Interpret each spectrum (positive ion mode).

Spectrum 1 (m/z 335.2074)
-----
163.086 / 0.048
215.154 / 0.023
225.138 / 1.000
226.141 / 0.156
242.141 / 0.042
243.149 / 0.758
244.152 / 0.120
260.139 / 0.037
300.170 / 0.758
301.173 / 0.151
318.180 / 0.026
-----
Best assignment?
Ion C17H27N4O3+; neutral C17H26N4O3, RDBE 7; structure open.
Assigned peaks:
- 163.086 C9H11N2O+ (C8H16N2O2 lost)
- 225.138 C15H17N2+ (C2H10N2O3 lost)
- 243.149 C15H19N2O+ (C2H8N2O2 lost)
- 300.170 C17H22N3O2+ (H2O + NH3 lost)

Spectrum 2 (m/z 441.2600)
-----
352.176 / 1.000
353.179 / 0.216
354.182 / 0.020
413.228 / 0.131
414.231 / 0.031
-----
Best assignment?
Unassigned.

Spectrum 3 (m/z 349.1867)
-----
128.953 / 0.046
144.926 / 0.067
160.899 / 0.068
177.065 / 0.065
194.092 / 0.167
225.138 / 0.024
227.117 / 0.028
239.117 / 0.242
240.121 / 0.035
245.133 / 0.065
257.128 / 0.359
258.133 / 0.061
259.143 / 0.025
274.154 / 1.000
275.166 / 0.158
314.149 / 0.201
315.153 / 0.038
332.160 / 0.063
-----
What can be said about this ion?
Tentative composition C17H25N4O4+. Confidence 0.57.
Assigned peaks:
- 177.065 C9H9N2O2+ (C8H16N2O2 lost)
- 194.092 C9H12N3O2+ (C8H13NO2 lost)
- 239.117 C15H15N2O+ (C2H10N2O3 lost)
- 257.128 C15H17N2O2+ (C2H8N2O2 lost)
- 274.154 C15H20N3O2+ (C2H5NO2 lost)
- 314.149 C17H20N3O3+ (H2O + NH3 lost)
- 332.160 C17H22N3O4+ (NH3 lost)

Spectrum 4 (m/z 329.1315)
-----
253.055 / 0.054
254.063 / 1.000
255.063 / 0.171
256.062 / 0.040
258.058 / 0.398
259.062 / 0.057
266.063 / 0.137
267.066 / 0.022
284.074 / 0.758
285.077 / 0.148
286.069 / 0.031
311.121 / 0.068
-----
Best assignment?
C18H21N2O2S+; most likely C18H20N2O2S as [M+H]+. No structure assigned. Confidence 0.95.
Structure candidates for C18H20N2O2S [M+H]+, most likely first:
- CCNCCNc1ccc(CO)c2sc3ccccc3c(=O)c12 (43%)
- CN(C)CCNc1ccc(CO)c2sc3ccccc3c(=O)c12 (5%)
- something else (52%)
Assigned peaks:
- 254.063 C15H12NOS+ (C3H9NO lost)
- 258.058 C14H12NO2S+ (C4H9N lost)
- 266.063 C16H12NOS+ (C2H9NO lost)
- 284.074 C16H14NO2S+ (C2H7N lost)
- 311.121 C18H19N2OS+ (H2O lost)

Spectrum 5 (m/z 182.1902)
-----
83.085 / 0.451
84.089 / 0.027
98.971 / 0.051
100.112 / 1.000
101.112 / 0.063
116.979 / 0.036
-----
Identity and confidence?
Composition C12H24N+; not identified further. Confidence 1.00.
Assigned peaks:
- 83.085 C6H11+ (C6H13N lost)
- 100.112 C6H14N+ (C6H10 lost)

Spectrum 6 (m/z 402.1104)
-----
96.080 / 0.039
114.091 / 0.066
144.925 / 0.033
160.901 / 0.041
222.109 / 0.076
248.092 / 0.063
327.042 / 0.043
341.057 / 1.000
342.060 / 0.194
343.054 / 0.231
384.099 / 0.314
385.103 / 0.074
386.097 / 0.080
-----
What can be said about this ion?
Flavopiridol, CN1CCC(c2c(O)cc(O)c3c(=O)cc(-c4ccccc4Cl)oc23)C(O)C1 or a close isomer (C21H20ClNO5, [M+H]+). Confidence 0.96.
Structure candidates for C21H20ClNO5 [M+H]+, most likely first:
- Flavopiridol, CN1CCC(c2c(O)cc(O)c3c(=O)cc(-c4ccccc4Cl)oc23)C(O)C1 (39%)
- CN1CCC(O)C(c2c(O)cc(O)c3c(=O)cc(-c4ccccc4Cl)oc23)C1 (19%)
- something else (42%)
Assigned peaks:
- 114.091 C6H12NO+
- 248.092 C13H14NO4+ (C8H7ClO lost)
- 327.042 C18H12ClO4+ (C3H9NO lost)
- 341.057 C19H14ClO4+ (C2H7NO lost)
- 384.099 C21H19ClNO4+ (H2O lost)

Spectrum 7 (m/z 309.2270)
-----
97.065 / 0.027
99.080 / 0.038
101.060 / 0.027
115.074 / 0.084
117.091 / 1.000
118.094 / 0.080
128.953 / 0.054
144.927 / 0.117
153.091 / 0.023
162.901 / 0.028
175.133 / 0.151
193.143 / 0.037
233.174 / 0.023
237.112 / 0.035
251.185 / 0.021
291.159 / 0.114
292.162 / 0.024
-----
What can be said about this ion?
C15H33O6+; most likely C15H32O6 as [M+H]+. No structure assigned. Likely class: Organooxygen compounds. Confidence 0.96.
Structure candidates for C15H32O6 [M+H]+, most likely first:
- PPG (5), CC(O)COC(C)COC(C)COC(C)COC(C)CO (19%)
- OCCCOCCCOCCCOCCCOCCCO (10%)
- CC(O)COCC(C)OC(C)COCC(C)OC(C)CO (8%)
- CC(O)COC(C)COCC(C)OCC(C)OCC(C)O (5%)
- CC(O)COCC(C)OCC(C)OCC(C)OCC(C)O (in silico) (3%)
- something else (55%)
Assigned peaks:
- 117.091 C6H13O2+ (C9H20O4 lost)
- 175.133 C9H19O3+ (C6H14O3 lost)

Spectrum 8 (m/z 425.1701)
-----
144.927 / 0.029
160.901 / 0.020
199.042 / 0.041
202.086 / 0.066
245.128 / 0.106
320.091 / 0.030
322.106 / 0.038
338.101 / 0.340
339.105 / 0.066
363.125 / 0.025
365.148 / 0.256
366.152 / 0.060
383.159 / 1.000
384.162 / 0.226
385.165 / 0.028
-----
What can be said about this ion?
Composition C23H25N2O6+; not identified further. Confidence 0.91.
Assigned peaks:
- 202.086 C12H12NO2+
- 245.128 C14H17N2O2+ (C9H8O4 lost)
- 338.101 C19H16NO5+ (C4H9NO lost)
- 365.148 C21H21N2O4+ (C2H4O2 lost)
- 383.159 C21H23N2O5+ (C2H2O lost)

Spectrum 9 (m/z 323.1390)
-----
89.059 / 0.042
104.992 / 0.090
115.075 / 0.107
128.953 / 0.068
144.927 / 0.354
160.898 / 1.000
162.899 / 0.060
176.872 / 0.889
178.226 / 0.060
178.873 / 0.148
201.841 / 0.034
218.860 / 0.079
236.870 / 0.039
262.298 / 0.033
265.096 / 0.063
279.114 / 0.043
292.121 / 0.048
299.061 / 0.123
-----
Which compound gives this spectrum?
Not annotated.

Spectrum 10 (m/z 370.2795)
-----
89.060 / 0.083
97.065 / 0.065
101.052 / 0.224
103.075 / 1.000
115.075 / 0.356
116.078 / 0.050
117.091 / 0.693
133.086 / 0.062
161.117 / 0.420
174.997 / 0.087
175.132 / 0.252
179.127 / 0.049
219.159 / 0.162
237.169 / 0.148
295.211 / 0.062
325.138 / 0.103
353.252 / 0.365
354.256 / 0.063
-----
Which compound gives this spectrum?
C17H40NO7+; most likely C17H36O7 as [M+NH4]+. No structure assigned. Likely class: Organooxygen compounds. Confidence 0.94.
Structure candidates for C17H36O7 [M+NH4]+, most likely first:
- CC(O)COC(C)COC(C)COC(C)COC(C)COCCO (in silico) (7%)
- OCCCOCCCOCCCOCCCOCCOCCCO (in silico) (3%)
- something else (90%)
Assigned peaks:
- 89.060 C4H9O2+
- 97.065 C6H9O+
- 103.075 C5H11O2+
- 115.075 C6H11O2+
- 117.091 C6H13O2+
- 133.086 C6H13O3+
- 161.117 C8H17O3+
- 175.132 C9H19O3+ (C8H21NO4 lost)
- 179.127 C8H19O4+ (C9H21NO3 lost)
- 237.169 C11H25O5+ (C6H15NO2 lost)
- 295.211 C14H31O6+ (C3H9NO lost)
- 353.252 C17H37O7+ (NH3 lost)

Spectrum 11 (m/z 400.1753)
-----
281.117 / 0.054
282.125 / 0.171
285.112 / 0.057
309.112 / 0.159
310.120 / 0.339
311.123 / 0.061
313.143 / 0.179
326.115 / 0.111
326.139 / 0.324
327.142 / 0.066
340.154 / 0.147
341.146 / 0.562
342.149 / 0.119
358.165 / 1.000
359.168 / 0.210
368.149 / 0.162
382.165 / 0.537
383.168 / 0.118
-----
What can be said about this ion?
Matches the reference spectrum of Colchicine. Formula C22H25NO6, ion [M+H]+, structure COc1cc2c(c(OC)c1OC)-c1ccc(OC)c(=O)cc1C(N=C(C)O)CC2. No standard was run, so an isomer is possible.
Assigned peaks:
- 281.117 C18H17O3+ (C4H9NO3 lost)
- 282.125 C18H18O3+•
- 285.112 C17H17O4+ (C5H9NO2 lost)
- 309.112 C19H17O4+ (C3H9NO2 lost)
- 310.120 C19H18O4+•
- 313.143 C19H21O4+ (C3H5NO2 lost)
- 326.115 C19H18O5+•
- 326.139 C19H20NO4+ (C3H6O2 lost)
- 340.154 C20H22NO4+ (C2H4O2 lost)
- 358.165 C20H24NO5+ (C2H2O lost)
- 368.149 C21H22NO5+ (CH4O lost)
- 382.165 C22H24NO5+ (H2O lost)

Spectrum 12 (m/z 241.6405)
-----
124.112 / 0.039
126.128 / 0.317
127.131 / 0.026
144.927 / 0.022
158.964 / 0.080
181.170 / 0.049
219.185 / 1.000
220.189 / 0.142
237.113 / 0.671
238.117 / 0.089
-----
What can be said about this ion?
No confident match or formula.

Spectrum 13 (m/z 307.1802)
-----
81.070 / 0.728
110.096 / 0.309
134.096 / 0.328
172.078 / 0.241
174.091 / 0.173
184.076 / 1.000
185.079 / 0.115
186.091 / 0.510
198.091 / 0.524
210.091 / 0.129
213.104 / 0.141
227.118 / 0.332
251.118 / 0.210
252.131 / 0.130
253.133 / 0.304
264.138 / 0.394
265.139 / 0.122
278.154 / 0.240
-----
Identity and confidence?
Precursor ion composition C20H23N2O+; no structure assigned.
Assigned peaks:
- 81.070 C6H9+
- 110.096 C7H12N+ (C13H11NO lost)
- 134.096 C9H12N+ (C11H11NO lost)
- 174.091 C11H12NO+ (C9H11N lost)
- 184.076 C12H10NO+ (C8H13N lost)
- 186.091 C12H12NO+ (C8H11N lost)
- 198.091 C13H12NO+ (C7H11N lost)
- 210.091 C14H12NO+ (C6H11N lost)
- 227.118 C14H15N2O+ (C6H8 lost)
- 251.118 C16H15N2O+ (C4H8 lost)
- 253.133 C16H17N2O+ (C4H6 lost)
- 264.138 C18H18NO+ (C2H5N lost)
- 278.154 C19H20NO+ (CH3N lost)

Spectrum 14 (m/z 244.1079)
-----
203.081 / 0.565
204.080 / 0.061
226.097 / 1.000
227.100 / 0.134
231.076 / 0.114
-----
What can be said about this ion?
Composition C13H14N3O2+; not identified further. Confidence 0.93.
Assigned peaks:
- 203.081 C11H11N2O2+ (C2H3N lost)
- 226.097 C13H12N3O+ (H2O lost)

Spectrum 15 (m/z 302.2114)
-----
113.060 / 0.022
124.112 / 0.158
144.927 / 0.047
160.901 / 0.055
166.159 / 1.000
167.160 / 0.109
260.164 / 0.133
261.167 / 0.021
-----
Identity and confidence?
C19H28NO2+; most likely C19H27NO2 as [M+H]+. No structure assigned. Confidence 0.89.
Structure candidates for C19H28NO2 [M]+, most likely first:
- CC(C)[N+]1(C)C2CCC1CC(OC(=O)Cc1ccccc1)C2 (16%)
- something else (84%)
Assigned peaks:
- 124.112 C8H14N+ (C11H14O2 lost)
- 166.159 C11H20N+ (C8H8O2 lost)
- 260.164 C16H22NO2+ (C3H6 lost)

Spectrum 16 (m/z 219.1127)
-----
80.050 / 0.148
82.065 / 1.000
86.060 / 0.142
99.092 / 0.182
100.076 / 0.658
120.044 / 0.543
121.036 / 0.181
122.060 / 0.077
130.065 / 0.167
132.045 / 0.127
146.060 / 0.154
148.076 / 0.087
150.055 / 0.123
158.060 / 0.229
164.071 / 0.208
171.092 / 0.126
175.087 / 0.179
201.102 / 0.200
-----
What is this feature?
C12H15N2O2+; most likely C12H14N2O2 as [M+H]+. No structure assigned. Confidence 0.95.
Assigned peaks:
- 80.050 C5H6N+ (C7H9NO2 lost)
- 82.065 C5H8N+ (C7H7NO2 lost)
- 86.060 C4H8NO+ (C8H7NO lost)
- 99.092 C5H11N2+ (C7H4O2 lost)
- 100.076 C5H10NO+ (C7H5NO lost)
- 120.044 C7H6NO+ (C5H9NO lost)
- 122.060 C7H8NO+ (C5H7NO lost)
- 130.065 C9H8N+ (C3H7NO2 lost)
- 132.045 C8H6NO+ (C4H9NO lost)
- 146.060 C9H8NO+ (C3H7NO lost)
- 148.076 C9H10NO+ (C3H5NO lost)
- 150.055 C8H8NO2+ (C4H7N lost)
- 158.060 C10H8NO+ (C2H7NO lost)
- 164.071 C9H10NO2+ (C3H5N lost)
- 171.092 C11H11N2+ (CH4O2 lost)
- 175.087 C10H11N2O+ (C2H4O lost)
- 201.102 C12H13N2O+ (H2O lost)

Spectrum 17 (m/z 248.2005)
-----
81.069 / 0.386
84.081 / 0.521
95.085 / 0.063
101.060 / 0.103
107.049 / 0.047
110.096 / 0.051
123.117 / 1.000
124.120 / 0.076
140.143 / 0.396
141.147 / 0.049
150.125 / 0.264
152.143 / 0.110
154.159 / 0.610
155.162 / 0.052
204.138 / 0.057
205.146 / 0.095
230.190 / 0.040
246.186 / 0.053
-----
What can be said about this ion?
C16H26NO+; most likely C16H25NO as [M+H]+. No structure assigned. Confidence 0.96.
Structure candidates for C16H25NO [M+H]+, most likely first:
- Picenadol, CCCC1(c2cccc(O)c2)CCN(C)CC1C (8%)
- 3-(1-methyl-3-propylazepan-3-yl)phenol, CCCC1(c2cccc(O)c2)CCCCN(C)C1 (4%)
- something else (88%)
Assigned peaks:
- 81.069 C6H9+ (C10H17NO lost)
- 84.081 C5H10N+ (C11H16O lost)
- 95.085 C7H11+ (C9H15NO lost)
- 107.049 C7H7O+ (C9H19N lost)
- 110.096 C7H12N+ (C9H14O lost)
- 123.117 C9H15+ (C7H11NO lost)
- 140.143 C9H18N+ (C7H8O lost)
- 152.143 C10H18N+ (C6H8O lost)
- 154.159 C10H20N+ (C6H6O lost)
- 204.138 C13H18NO+ (C3H8 lost)
- 230.190 C16H24N+ (H2O lost)

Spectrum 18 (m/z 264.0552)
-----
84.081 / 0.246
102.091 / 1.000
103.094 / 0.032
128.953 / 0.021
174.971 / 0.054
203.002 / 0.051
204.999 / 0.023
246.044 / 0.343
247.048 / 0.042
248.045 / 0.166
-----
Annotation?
C11H16Cl2NO2+; most likely C11H15Cl2NO2 as [M+H]+. No structure assigned. Confidence 0.98.
Structure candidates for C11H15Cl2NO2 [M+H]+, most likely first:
- 2,3-DCPE, OCCNCCCOc1cccc(Cl)c1Cl (44%)
- 2-[3-(2,5-dichlorophenoxy)propylamino]ethanol, OCCNCCCOc1cc(Cl)ccc1Cl (19%)
- 2-[3-(2,4-dichlorophenoxy)propylamino]ethanol, OCCNCCCOc1ccc(Cl)cc1Cl (9%)
- something else (28%)
Assigned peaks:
- 84.081 C5H10N+ (C6H6Cl2O2 lost)
- 102.091 C5H12NO+ (C6H4Cl2O lost)
- 174.971 C7H5Cl2O+ (C4H11NO lost)
- 203.002 C9H9Cl2O+ (C2H7NO lost)
- 246.044 C11H14Cl2NO+ (H2O lost)

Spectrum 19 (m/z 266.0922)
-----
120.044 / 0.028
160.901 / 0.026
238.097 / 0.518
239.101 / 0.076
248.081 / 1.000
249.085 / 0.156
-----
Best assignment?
C15H12N3O2+; most likely C15H11N3O2 as [M+H]+. No structure assigned. Confidence 0.82.
Structure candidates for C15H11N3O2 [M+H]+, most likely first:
- 4-hydroxy-3-phenyldiazenyl-1H-quinolin-2-one, O=c1[nH]c2ccccc2c(O)c1N=Nc1ccccc1 (14%)
- something else (86%)
Assigned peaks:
- 238.097 C14H12N3O+ (CO lost)
- 248.081 C15H10N3O+ (H2O lost)

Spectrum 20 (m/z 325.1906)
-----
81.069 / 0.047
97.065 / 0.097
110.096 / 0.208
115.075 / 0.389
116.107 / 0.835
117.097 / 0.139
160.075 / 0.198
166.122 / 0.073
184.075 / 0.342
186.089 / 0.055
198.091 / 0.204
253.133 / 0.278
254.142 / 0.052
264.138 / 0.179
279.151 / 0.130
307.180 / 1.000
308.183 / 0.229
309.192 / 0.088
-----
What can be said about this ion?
Formula C20H24N2O2, ion [M+H]+. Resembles Quinidine (C=CC1CN2CCC1CC2C(O)c1ccnc2ccc(OC)cc12) but not peak for peak; possibly an isomer.
Assigned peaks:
- 110.096 C7H12N+
- 160.075 C10H10NO+ (C10H15NO lost)
- 166.122 C10H16NO+ (C10H9NO lost)
- 184.075 C12H10NO+ (C8H15NO lost)
- 198.091 C13H12NO+ (C7H13NO lost)
- 253.133 C16H17N2O+ (C4H8O lost)
- 264.138 C18H18NO+ (C2H7NO lost)
- 307.180 C20H23N2O+ (H2O lost)

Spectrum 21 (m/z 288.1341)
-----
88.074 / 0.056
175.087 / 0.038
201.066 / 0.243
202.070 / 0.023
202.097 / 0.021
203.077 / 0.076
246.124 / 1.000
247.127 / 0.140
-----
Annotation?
Tentative composition C15H18N3O3+. Confidence 0.68.
Assigned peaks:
- 201.066 C11H9N2O2+ (C4H9NO lost)
- 246.124 C13H16N3O2+ (C2H2O lost)

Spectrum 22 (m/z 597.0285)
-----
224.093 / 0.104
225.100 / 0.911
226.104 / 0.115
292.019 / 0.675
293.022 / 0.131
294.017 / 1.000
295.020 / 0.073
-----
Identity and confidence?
Unknown.

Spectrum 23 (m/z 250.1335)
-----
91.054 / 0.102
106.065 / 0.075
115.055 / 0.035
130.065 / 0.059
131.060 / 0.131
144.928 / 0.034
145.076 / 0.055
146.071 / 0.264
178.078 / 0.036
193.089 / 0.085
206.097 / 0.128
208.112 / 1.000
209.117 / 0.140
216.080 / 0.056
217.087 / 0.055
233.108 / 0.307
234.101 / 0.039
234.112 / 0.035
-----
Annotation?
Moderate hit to epinastine, c1cccc2c1Cc1ccccc1C1CN=C(N)N21; C16H15N3 as [M+H]+. The formula is firmer than the structure. Compound class: Benzazepines.
Assigned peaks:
- 91.054 C7H7+ (C9H9N3 lost)
- 106.065 C7H8N+ (C9H8N2 lost)
- 115.055 C9H7+ (C7H9N3 lost)
- 130.065 C9H8N+ (C7H8N2 lost)
- 131.060 C8H7N2+ (C8H9N lost)
- 146.071 C8H8N3+ (C8H8 lost)
- 206.097 C15H12N+ (CH4N2 lost)
- 208.112 C15H14N+ (CH2N2 lost)
- 233.108 C16H13N2+ (NH3 lost)

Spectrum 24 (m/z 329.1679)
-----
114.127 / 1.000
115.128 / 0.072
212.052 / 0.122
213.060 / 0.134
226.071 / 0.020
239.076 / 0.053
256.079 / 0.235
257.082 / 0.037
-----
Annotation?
C19H25N2OS+; most likely C19H24N2OS as [M+H]+. No structure assigned. Confidence 0.99.
Structure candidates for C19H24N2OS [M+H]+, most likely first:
- CCN(CC)C(C)CN1c2ccccc2S(=O)c2ccccc21 (in silico) (21%)
- something else (79%)
Assigned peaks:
- 114.127 C7H16N+
- 212.052 C13H10NS+ (C6H15NO lost)
- 213.060 C13H11NS+•
- 256.079 C15H14NOS+ (C4H11N lost)

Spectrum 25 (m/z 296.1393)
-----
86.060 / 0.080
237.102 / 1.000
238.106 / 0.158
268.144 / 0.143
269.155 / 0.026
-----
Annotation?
Tentative composition C17H18N3O2+. Confidence 0.87.
Assigned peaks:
- 86.060 C4H8NO+
- 237.102 C15H13N2O+ (C2H5NO lost)
- 268.144 C16H18N3O+ (CO lost)

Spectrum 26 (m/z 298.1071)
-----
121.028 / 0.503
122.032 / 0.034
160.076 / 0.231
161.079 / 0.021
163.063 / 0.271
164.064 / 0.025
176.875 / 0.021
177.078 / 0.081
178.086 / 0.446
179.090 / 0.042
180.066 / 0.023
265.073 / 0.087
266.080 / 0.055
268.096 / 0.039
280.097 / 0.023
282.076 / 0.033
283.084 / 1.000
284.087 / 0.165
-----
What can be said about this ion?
C17H16NO4+; most likely C17H15NO4 as [M+H]+. No structure assigned. Confidence 0.97.
Assigned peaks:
- 121.028 C7H5O2+ (C10H11NO2 lost)
- 160.076 C10H10NO+ (C7H6O3 lost)
- 163.063 C9H9NO2+•
- 178.086 C10H12NO2+ (C7H4O2 lost)
- 266.080 C16H12NO3+ (CH4O lost)
- 283.084 C16H13NO4+•

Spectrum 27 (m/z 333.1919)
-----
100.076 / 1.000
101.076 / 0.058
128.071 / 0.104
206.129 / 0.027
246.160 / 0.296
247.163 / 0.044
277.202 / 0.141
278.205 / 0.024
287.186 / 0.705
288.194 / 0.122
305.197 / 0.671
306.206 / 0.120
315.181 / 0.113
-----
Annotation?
C17H25N4O3+; most likely C17H24N4O3 as [M+H]+. No structure assigned. Confidence 0.82.
Assigned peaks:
- 100.076 C5H10NO+
- 128.071 C6H10NO2+
- 246.160 C14H20N3O+ (C3H5NO2 lost)
- 277.202 C15H25N4O+ (C2O2 lost)
- 287.186 C16H23N4O+ (CH2O2 lost)
- 288.194 C16H24N4O+•
- 305.197 C16H25N4O2+ (CO lost)
- 315.181 C17H23N4O2+ (H2O lost)

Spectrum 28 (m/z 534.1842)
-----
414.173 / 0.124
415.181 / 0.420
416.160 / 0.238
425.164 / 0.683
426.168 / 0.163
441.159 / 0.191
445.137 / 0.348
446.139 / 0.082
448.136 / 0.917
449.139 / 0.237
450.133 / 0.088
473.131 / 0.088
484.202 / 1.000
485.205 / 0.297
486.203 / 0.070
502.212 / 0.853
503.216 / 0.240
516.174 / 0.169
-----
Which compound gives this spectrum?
Formula C22H25F2N9O3S ([M+H]+), rings plus double bonds: 14. No structure assigned.
Assigned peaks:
- 416.160 C17H22N9O2S+ (C5H4F2O lost)
- 425.164 C20H19F2N8O+ (C2H7NO2S lost)
- 441.159 C20H19F2N8O2+ (C2H7NOS lost)
- 445.137 C19H19F2N8OS+ (C3H7NO2 lost)
- 473.131 C20H19F2N8O2S+ (C2H7NO lost)
- 484.202 C22H24F2N9O2+ (H2OS lost)
- 502.212 C22H26F2N9O3+ (S lost)
- 516.174 C22H24F2N9O2S+ (H2O lost)

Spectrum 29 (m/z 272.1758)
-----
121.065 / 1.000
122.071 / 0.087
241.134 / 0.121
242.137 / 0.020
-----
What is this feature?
[M+H]+ of C16H21N3O: CNCCN(Cc1ccc(OC)cc1)c1ccccn1. Likely class: Phenol ethers. Confidence 0.90.
Structure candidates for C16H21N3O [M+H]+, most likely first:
- CNCCN(Cc1ccc(OC)cc1)c1ccccn1 (90%)
- something else (10%)
Assigned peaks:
- 121.065 C8H9O+ methoxybenzyl
- 241.134 C15H17N2O+ (CH5N lost)
